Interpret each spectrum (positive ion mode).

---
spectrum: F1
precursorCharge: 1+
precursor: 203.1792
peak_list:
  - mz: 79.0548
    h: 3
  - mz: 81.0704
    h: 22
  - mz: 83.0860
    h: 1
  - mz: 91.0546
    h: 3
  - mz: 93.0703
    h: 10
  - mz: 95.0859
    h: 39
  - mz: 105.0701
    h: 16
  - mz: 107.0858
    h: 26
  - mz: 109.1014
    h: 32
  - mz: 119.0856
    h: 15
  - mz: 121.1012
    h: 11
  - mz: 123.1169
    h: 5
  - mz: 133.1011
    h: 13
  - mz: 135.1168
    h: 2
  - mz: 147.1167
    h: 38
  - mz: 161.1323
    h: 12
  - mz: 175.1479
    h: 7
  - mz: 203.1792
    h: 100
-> Composition C15H23+; not identified further. Confidence 1.00. Elutes at 3.7 min.
Fragment ions: 79.0548: C6H7+ | 81.0704: C6H9+ | 91.0546: C7H7+ | 93.0703: C7H9+ | 95.0859: C7H11+ | 105.0701: C8H9+ loss of C7H14 | 107.0858: C8H11+ loss of C7H12 | 109.1014: C8H13+ loss of C7H10 | 119.0856: C9H11+ loss of C6H12 | 121.1012: C9H13+ loss of C6H10 | 123.1169: C9H15+ loss of C6H8 | 133.1011: C10H13+ loss of C5H10 | 135.1168: C10H15+ loss of C5H8 | 147.1167: C11H15+ loss of C4H8 | 161.1323: C12H17+ loss of C3H6 | 175.1479: C13H19+ loss of C2H4 | 203.1792: precursor

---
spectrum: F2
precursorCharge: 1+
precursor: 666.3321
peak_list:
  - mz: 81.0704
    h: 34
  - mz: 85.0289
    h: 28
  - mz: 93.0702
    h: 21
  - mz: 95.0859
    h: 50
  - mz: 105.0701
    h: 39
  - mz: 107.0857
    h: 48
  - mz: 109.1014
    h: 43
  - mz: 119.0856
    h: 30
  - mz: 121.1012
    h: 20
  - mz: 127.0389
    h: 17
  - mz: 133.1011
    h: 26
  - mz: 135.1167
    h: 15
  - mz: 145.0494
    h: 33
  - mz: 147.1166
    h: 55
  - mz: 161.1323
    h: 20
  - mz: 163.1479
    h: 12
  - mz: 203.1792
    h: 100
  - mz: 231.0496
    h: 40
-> C30H52NO15+; most likely C30H48O15 as [M+NH4]+. No structure assigned. Confidence 0.99. Elutes at 3.9 min.
Fragment ions: 81.0704: C6H9+ | 85.0289: C4H5O2+ | 93.0702: C7H9+ | 95.0859: C7H11+ | 105.0701: C8H9+ | 107.0857: C8H11+ | 109.1014: C8H13+ | 119.0856: C9H11+ | 121.1012: C9H13+ | 127.0389: C6H7O3+ | 133.1011: C10H13+ | 135.1167: C10H15+ | 145.0494: C6H9O4+ | 147.1166: C11H15+ | 161.1323: C12H17+ | 163.1479: C12H19+ | 203.1792: C15H23+ | 231.0496: C9H11O7+

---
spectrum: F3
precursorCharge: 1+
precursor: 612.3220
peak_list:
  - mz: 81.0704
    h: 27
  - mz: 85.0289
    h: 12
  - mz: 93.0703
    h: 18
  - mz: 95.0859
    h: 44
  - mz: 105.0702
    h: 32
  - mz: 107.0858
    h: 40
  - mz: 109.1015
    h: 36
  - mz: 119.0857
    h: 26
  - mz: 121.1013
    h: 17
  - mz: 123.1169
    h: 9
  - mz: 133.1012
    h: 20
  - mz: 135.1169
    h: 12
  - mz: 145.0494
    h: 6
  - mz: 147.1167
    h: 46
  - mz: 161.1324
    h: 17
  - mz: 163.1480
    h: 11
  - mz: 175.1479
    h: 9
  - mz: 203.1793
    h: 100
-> C27H50NO14+; most likely C27H46O14 as [M+NH4]+. No structure assigned. Confidence 0.98. Elutes at 3.7 min.
Fragment ions: 81.0704: C6H9+ | 85.0289: C4H5O2+ | 93.0703: C7H9+ | 95.0859: C7H11+ | 105.0702: C8H9+ | 107.0858: C8H11+ | 109.1015: C8H13+ | 119.0857: C9H11+ | 121.1013: C9H13+ | 123.1169: C9H15+ | 133.1012: C10H13+ | 135.1169: C10H15+ | 145.0494: C6H9O4+ | 147.1167: C11H15+ | 161.1324: C12H17+ | 163.1480: C12H19+ | 175.1479: C13H19+ | 203.1793: C15H23+

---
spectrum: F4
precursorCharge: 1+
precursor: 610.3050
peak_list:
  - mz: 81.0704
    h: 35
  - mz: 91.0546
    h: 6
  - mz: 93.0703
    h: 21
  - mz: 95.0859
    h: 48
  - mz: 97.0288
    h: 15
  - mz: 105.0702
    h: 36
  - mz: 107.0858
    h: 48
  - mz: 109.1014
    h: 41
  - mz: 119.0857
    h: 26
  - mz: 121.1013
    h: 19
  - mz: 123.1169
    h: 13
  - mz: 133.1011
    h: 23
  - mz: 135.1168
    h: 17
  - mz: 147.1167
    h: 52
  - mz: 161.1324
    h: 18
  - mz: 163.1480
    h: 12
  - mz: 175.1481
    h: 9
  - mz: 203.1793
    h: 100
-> C27H48NO14+; most likely C27H44O14 as [M+NH4]+. No structure assigned. Confidence 0.94. Elutes at 3.8 min.
Fragment ions: 81.0704: C6H9+ | 91.0546: C7H7+ | 93.0703: C7H9+ | 95.0859: C7H11+ | 97.0288: C5H5O2+ | 105.0702: C8H9+ | 107.0858: C8H11+ | 109.1014: C8H13+ | 119.0857: C9H11+ | 121.1013: C9H13+ | 123.1169: C9H15+ | 133.1011: C10H13+ | 135.1168: C10H15+ | 147.1167: C11H15+ | 161.1324: C12H17+ | 163.1480: C12H19+ | 175.1481: C13H19+ | 203.1793: C15H23+

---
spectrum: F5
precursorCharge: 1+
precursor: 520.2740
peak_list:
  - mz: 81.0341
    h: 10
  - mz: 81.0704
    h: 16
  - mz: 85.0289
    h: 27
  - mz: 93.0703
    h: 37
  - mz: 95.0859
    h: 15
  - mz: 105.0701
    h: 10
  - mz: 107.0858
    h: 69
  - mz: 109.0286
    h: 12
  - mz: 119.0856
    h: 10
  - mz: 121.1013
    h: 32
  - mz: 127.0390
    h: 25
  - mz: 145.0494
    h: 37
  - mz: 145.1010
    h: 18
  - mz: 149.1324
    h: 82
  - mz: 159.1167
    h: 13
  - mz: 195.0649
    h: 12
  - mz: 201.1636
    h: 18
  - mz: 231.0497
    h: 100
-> C24H42NO11+; most likely C24H38O11 as [M+NH4]+. No structure assigned. Confidence 0.99. Elutes at 3.7 min.
Fragment ions: 81.0341: C5H5O+ | 81.0704: C6H9+ | 85.0289: C4H5O2+ | 93.0703: C7H9+ | 95.0859: C7H11+ | 105.0701: C8H9+ | 107.0858: C8H11+ | 109.0286: C6H5O2+ | 119.0856: C9H11+ | 121.1013: C9H13+ | 127.0390: C6H7O3+ | 145.0494: C6H9O4+ | 145.1010: C11H13+ | 149.1324: C11H17+ | 159.1167: C12H15+ | 195.0649: C10H11O4+ | 201.1636: C15H21+ | 231.0497: C9H11O7+

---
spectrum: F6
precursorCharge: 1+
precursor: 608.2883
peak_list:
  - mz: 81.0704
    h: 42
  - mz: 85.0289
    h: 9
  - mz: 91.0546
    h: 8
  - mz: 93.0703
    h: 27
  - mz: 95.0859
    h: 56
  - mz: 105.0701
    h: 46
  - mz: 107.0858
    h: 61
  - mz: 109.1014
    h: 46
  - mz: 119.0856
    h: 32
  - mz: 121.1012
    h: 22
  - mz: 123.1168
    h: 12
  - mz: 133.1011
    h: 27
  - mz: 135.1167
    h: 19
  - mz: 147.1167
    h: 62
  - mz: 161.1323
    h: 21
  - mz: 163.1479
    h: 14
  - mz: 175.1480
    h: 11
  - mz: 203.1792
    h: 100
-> C27H46NO14+; most likely C27H42O14 as [M+NH4]+. No structure assigned. Confidence 0.98. Elutes at 3.9 min.
Fragment ions: 81.0704: C6H9+ | 85.0289: C4H5O2+ | 91.0546: C7H7+ | 93.0703: C7H9+ | 95.0859: C7H11+ | 105.0701: C8H9+ | 107.0858: C8H11+ | 109.1014: C8H13+ | 119.0856: C9H11+ | 121.1012: C9H13+ | 123.1168: C9H15+ | 133.1011: C10H13+ | 135.1167: C10H15+ | 147.1167: C11H15+ | 161.1323: C12H17+ | 163.1479: C12H19+ | 175.1480: C13H19+ | 203.1792: C15H23+

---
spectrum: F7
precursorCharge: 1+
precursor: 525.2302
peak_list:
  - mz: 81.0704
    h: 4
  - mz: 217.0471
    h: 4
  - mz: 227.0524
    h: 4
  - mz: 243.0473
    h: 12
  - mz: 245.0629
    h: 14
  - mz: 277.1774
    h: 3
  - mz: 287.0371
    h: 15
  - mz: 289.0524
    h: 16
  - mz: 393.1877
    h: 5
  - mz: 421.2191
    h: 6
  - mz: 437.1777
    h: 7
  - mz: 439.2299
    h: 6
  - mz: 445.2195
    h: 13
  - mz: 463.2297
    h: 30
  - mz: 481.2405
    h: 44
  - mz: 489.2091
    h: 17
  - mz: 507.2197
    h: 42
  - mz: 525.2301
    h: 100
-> C24H38NaO11+; most likely C24H38O11 as [M+Na]+. No structure assigned. Confidence 0.96. Elutes at 3.6 min.
Fragment ions: 81.0704: C6H9+ | 217.0471: C10H10NaO4+ | 227.0524: C8H12NaO6+ | 243.0473: C8H12NaO7+ | 245.0629: C8H14NaO7+ | 277.1774: C15H26NaO3+ | 287.0371: C9H12NaO9+ | 393.1877: C19H30NaO7+ | 421.2191: C21H34NaO7+ | 437.1777: C20H30NaO9+ loss of C4H8O2 | 439.2299: C21H36NaO8+ loss of C3H2O3 | 445.2195: C23H34NaO7+ loss of CH4O4 | 463.2297: C23H36NaO8+ loss of CH2O3 | 481.2405: C23H38NaO9+ loss of CO2 | 507.2197: C24H36NaO10+ loss of H2O | 525.2301: precursor

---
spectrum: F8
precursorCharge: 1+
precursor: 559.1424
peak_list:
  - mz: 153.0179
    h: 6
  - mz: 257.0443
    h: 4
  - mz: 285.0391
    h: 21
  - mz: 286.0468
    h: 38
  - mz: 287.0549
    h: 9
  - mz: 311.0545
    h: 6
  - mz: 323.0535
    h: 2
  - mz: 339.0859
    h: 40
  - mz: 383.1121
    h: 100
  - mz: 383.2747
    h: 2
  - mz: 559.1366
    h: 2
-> Composition C27H27O13+; not identified further. Confidence 0.96. Elutes at 3.8 min.
Fragment ions: 153.0179: C7H5O4+ | 285.0391: C15H9O6+ | 286.0468: C15H10O6+• | 287.0549: C15H11O6+ | 311.0545: C17H11O6+ | 339.0859: C19H15O6+ | 383.1121: C21H19O7+

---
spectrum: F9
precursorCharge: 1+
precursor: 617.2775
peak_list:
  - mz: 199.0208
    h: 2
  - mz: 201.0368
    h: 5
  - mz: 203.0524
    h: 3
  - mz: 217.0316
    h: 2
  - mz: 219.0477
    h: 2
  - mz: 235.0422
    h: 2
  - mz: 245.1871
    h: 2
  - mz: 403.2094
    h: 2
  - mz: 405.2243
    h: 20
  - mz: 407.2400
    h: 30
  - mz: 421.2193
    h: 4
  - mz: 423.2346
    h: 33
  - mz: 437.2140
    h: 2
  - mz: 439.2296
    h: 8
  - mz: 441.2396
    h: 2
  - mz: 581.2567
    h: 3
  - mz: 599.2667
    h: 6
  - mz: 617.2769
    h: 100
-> C27H46NaO14+; most likely C27H46O14 as [M+Na]+. No structure assigned. Confidence 0.98. Elutes at 3.7 min.
Fragment ions: 199.0208: C6H8NaO6+ | 201.0368: C6H10NaO6+ | 203.0524: C6H12NaO6+ | 217.0316: C6H10NaO7+ | 219.0477: C6H12NaO7+ | 235.0422: C6H12NaO8+ | 245.1871: C15H26NaO+ | 403.2094: C21H32NaO6+ | 405.2243: C21H34NaO6+ | 407.2400: C21H36NaO6+ | 421.2193: C21H34NaO7+ | 423.2346: C21H36NaO7+ | 437.2140: C21H34NaO8+ | 439.2296: C21H36NaO8+ | 599.2667: C27H44NaO13+ loss of H2O | 617.2769: precursor

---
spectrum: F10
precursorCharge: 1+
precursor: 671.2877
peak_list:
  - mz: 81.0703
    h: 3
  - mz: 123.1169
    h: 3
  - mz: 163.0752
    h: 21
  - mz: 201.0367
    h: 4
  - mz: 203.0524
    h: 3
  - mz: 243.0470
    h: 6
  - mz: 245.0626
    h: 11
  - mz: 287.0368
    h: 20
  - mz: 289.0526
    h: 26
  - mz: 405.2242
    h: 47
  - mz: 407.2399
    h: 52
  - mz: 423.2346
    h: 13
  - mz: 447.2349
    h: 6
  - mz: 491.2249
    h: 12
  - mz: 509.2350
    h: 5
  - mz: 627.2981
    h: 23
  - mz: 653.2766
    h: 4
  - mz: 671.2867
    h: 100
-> C30H48NaO15+; most likely C30H48O15 as [M+Na]+. No structure assigned. Confidence 0.97. Elutes at 3.9 min.
Fragment ions: 81.0703: C6H9+ | 123.1169: C9H15+ | 163.0752: C10H11O2+ | 201.0367: C6H10NaO6+ | 203.0524: C6H12NaO6+ | 245.0626: C8H14NaO7+ | 289.0526: C9H14NaO9+ | 405.2242: C21H34NaO6+ | 407.2399: C21H36NaO6+ | 423.2346: C21H36NaO7+ | 447.2349: C23H36NaO7+ | 491.2249: C24H36NaO9+ | 509.2350: C24H38NaO10+ | 627.2981: C29H48NaO13+ loss of CO2 | 671.2867: precursor

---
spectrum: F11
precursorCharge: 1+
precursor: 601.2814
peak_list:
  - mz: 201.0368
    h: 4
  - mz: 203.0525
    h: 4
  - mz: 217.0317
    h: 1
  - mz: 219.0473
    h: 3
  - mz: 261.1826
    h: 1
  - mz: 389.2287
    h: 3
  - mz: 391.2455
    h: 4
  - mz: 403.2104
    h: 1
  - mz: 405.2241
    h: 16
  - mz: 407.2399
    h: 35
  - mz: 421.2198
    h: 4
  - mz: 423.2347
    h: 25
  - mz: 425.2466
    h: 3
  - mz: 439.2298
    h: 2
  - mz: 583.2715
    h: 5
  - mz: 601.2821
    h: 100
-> C27H46NaO13+; most likely C27H46O13 as [M+Na]+. No structure assigned. Confidence 0.98. Elutes at 3.7 min.
Fragment ions: 201.0368: C6H10NaO6+ | 203.0525: C6H12NaO6+ | 219.0473: C6H12NaO7+ | 391.2455: C21H36NaO5+ | 405.2241: C21H34NaO6+ | 407.2399: C21H36NaO6+ | 421.2198: C21H34NaO7+ | 423.2347: C21H36NaO7+ | 439.2298: C21H36NaO8+ | 583.2715: C27H44NaO12+ loss of H2O | 601.2821: precursor

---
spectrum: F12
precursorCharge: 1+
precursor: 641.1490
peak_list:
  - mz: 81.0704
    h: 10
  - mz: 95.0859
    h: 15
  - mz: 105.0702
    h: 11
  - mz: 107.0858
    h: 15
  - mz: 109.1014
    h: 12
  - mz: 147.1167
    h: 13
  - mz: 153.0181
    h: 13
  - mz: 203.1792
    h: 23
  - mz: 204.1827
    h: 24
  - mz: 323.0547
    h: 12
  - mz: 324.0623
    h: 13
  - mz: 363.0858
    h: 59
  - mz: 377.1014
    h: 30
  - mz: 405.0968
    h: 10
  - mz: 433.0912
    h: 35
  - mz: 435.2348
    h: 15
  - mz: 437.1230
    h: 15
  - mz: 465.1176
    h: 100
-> C31H29O15+; most likely C31H28O15 as [M+H]+. No structure assigned. Confidence 0.78. Elutes at 4.0 min.
Fragment ions: 81.0704: C6H9+ | 95.0859: C7H11+ | 105.0702: C8H9+ | 107.0858: C8H11+ | 109.1014: C8H13+ | 147.1167: C11H15+ | 153.0181: C7H5O4+ | 323.0547: C18H11O6+ | 324.0623: C18H12O6+• | 363.0858: C21H15O6+ | 377.1014: C22H17O6+ | 405.0968: C23H17O7+ | 433.0912: C24H17O8+ | 437.1230: C24H21O8+ | 465.1176: C25H21O9+

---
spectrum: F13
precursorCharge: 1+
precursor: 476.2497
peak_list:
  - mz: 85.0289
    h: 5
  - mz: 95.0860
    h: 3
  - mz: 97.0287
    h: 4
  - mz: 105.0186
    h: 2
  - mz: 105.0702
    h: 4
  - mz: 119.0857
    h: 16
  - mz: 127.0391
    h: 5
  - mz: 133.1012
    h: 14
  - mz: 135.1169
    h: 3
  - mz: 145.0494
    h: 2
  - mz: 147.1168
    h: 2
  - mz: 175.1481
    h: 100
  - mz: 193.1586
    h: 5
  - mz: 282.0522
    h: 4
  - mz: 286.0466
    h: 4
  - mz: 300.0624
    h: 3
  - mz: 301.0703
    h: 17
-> C22H38NO10+; most likely C22H34O10 as [M+NH4]+. No structure assigned. Confidence 0.93. Elutes at 3.6 min.
Ranked candidates for C22H34O10 [M+NH4]+: CC1=CC(=O)CC(C)(C)C1CCC(C)OC1OC(COC(=O)CC(=O)O)C(O)C(O)C1O, p=0.26 | not listed, p=0.74
Fragment ions: 85.0289: C4H5O2+ | 119.0857: C9H11+ | 127.0391: C6H7O3+ | 133.1012: C10H13+ | 175.1481: C13H19+ | 193.1586: C13H21O+

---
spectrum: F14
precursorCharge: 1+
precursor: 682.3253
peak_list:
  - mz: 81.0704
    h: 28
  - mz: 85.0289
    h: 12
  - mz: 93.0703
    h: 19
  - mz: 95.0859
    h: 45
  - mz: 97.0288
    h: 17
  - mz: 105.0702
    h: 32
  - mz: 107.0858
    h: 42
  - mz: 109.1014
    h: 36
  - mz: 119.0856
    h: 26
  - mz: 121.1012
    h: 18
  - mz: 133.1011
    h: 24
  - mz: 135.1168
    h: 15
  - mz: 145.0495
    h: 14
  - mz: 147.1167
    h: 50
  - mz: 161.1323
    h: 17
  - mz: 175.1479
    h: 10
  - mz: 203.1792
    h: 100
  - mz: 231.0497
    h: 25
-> C30H52NO16+; most likely C30H48O16 as [M+NH4]+. No structure assigned. Confidence 0.93. Elutes at 3.8 min.
Fragment ions: 81.0704: C6H9+ | 85.0289: C4H5O2+ | 93.0703: C7H9+ | 95.0859: C7H11+ | 97.0288: C5H5O2+ | 105.0702: C8H9+ | 107.0858: C8H11+ | 109.1014: C8H13+ | 119.0856: C9H11+ | 121.1012: C9H13+ | 133.1011: C10H13+ | 135.1168: C10H15+ | 145.0495: C6H9O4+ | 147.1167: C11H15+ | 161.1323: C12H17+ | 175.1479: C13H19+ | 203.1792: C15H23+ | 231.0497: C9H11O7+

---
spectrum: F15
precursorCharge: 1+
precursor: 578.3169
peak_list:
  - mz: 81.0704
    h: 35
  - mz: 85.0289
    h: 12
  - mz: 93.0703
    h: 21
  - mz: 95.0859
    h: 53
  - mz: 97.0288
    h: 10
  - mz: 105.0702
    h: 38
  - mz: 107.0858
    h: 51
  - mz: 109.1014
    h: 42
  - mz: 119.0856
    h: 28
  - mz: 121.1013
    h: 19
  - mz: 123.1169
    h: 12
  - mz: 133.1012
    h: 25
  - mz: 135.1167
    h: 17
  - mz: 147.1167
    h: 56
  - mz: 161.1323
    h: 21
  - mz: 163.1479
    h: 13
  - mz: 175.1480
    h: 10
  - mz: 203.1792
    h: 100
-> C27H48NO12+; most likely C27H44O12 as [M+NH4]+. No structure assigned. Confidence 0.94. Elutes at 3.9 min.
Fragment ions: 81.0704: C6H9+ | 85.0289: C4H5O2+ | 93.0703: C7H9+ | 95.0859: C7H11+ | 97.0288: C5H5O2+ | 105.0702: C8H9+ | 107.0858: C8H11+ | 109.1014: C8H13+ | 119.0856: C9H11+ | 121.1013: C9H13+ | 123.1169: C9H15+ | 133.1012: C10H13+ | 135.1167: C10H15+ | 147.1167: C11H15+ | 161.1323: C12H17+ | 163.1479: C12H19+ | 175.1480: C13H19+ | 203.1792: C15H23+

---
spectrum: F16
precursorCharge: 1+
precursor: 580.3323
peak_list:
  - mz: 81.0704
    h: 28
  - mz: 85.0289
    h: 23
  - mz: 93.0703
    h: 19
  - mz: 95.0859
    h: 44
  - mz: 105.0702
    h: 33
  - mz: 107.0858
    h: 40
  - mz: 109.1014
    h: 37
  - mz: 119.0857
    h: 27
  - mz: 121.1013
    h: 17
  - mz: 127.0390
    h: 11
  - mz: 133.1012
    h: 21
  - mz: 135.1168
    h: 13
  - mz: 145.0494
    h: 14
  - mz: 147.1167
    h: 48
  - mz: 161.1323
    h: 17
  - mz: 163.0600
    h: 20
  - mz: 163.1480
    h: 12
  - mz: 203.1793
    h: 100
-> C27H50NO12+; most likely C27H46O12 as [M+NH4]+. No structure assigned. Class: Prenol lipids. Confidence 0.99. Elutes at 3.8 min.
Fragment ions: 81.0704: C6H9+ | 85.0289: C4H5O2+ | 93.0703: C7H9+ | 95.0859: C7H11+ | 105.0702: C8H9+ | 107.0858: C8H11+ | 109.1014: C8H13+ | 119.0857: C9H11+ | 121.1013: C9H13+ | 127.0390: C6H7O3+ | 133.1012: C10H13+ | 135.1168: C10H15+ | 145.0494: C6H9O4+ | 147.1167: C11H15+ | 161.1323: C12H17+ | 163.0600: C6H11O5+ | 163.1480: C12H19+ | 203.1793: C15H23+

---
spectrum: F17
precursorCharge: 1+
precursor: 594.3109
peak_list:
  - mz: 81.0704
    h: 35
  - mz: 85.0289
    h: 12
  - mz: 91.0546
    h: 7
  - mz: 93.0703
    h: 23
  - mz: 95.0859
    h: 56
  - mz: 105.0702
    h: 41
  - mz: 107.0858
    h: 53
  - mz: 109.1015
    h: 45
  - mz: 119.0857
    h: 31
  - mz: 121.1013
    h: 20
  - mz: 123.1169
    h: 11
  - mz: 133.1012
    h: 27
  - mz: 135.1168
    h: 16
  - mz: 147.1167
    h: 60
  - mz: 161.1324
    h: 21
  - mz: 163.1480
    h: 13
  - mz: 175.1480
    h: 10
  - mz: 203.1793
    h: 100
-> C27H48NO13+; most likely C27H44O13 as [M+NH4]+. No structure assigned. Confidence 0.99. Elutes at 3.8 min.
Fragment ions: 81.0704: C6H9+ | 85.0289: C4H5O2+ | 91.0546: C7H7+ | 93.0703: C7H9+ | 95.0859: C7H11+ | 105.0702: C8H9+ | 107.0858: C8H11+ | 109.1015: C8H13+ | 119.0857: C9H11+ | 121.1013: C9H13+ | 123.1169: C9H15+ | 133.1012: C10H13+ | 135.1168: C10H15+ | 147.1167: C11H15+ | 161.1324: C12H17+ | 163.1480: C12H19+ | 175.1480: C13H19+ | 203.1793: C15H23+

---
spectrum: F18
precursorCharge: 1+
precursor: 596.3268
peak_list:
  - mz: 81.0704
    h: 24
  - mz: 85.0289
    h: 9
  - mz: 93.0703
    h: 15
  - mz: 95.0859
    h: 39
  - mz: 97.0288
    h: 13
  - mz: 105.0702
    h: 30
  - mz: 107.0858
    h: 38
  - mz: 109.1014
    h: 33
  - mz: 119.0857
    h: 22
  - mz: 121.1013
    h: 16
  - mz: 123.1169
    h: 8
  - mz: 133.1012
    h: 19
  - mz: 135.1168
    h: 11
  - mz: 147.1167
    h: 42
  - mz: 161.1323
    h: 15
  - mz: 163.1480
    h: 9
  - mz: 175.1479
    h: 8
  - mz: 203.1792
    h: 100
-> C27H50NO13+; most likely C27H46O13 as [M+NH4]+. No structure assigned. Confidence 0.98. Elutes at 3.8 min.
Fragment ions: 81.0704: C6H9+ | 85.0289: C4H5O2+ | 93.0703: C7H9+ | 95.0859: C7H11+ | 97.0288: C5H5O2+ | 105.0702: C8H9+ | 107.0858: C8H11+ | 109.1014: C8H13+ | 119.0857: C9H11+ | 121.1013: C9H13+ | 123.1169: C9H15+ | 133.1012: C10H13+ | 135.1168: C10H15+ | 147.1167: C11H15+ | 161.1323: C12H17+ | 163.1480: C12H19+ | 175.1479: C13H19+ | 203.1792: C15H23+

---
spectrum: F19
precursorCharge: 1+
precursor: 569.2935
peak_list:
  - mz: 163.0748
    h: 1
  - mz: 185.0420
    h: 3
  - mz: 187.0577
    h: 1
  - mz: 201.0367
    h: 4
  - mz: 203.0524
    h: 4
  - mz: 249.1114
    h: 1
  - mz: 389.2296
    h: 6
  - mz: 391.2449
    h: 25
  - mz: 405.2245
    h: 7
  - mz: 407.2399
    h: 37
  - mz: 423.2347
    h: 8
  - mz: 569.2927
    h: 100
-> C27H46NaO11+; most likely C27H46O11 as [M+Na]+. No structure assigned. Confidence 0.90. Elutes at 4.0 min.
Fragment ions: 185.0420: C6H10NaO5+ | 201.0367: C6H10NaO6+ | 203.0524: C6H12NaO6+ | 389.2296: C21H34NaO5+ | 391.2449: C21H36NaO5+ | 405.2245: C21H34NaO6+ | 407.2399: C21H36NaO6+ | 423.2347: C21H36NaO7+ | 569.2927: precursor

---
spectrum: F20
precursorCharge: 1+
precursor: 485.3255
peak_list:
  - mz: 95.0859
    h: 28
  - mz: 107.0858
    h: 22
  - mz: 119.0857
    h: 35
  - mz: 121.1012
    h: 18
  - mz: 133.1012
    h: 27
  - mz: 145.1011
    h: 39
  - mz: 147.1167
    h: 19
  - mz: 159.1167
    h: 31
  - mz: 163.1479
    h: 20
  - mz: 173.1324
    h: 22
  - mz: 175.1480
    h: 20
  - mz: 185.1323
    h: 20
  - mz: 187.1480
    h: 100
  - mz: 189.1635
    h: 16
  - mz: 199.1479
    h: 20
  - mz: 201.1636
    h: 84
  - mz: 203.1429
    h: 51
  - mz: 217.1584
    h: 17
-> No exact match. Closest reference: a known compound, C=C(C)C1CCC2(C(=O)O)CCC3(C)C(CCC4C5(C)CCC(=O)C(C)(C)C5C(O)CC43C)C12 ([M+H]+ 471.3469), shifted by +13.9793 (+O -H2). Ion C30H45O5+, neutral C30H44O5. Likely change: CH2 oxidized to a carbonyl. The scaffold is a hypothesis. Elutes at 3.9 min.
Fragment ions: 95.0859: C7H11+ | 107.0858: C8H11+ | 119.0857: C9H11+ | 121.1012: C9H13+ | 133.1012: C10H13+ | 145.1011: C11H13+ | 147.1167: C11H15+ | 159.1167: C12H15+ | 163.1479: C12H19+ | 173.1324: C13H17+ | 175.1480: C13H19+ | 185.1323: C14H17+ | 187.1480: C14H19+ | 189.1635: C14H21+ | 199.1479: C15H19+ | 201.1636: C15H21+ | 203.1429: C14H19O+ | 217.1584: C15H21O+

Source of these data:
Source: Stachytarpheta cayennensis
Instrument: Q Exactive
Material: plant
Method: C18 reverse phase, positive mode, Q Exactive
Latitude and longitude as deposited: 21.63 N, 158.04 W
Extract: methanol-water (4:1)
Title: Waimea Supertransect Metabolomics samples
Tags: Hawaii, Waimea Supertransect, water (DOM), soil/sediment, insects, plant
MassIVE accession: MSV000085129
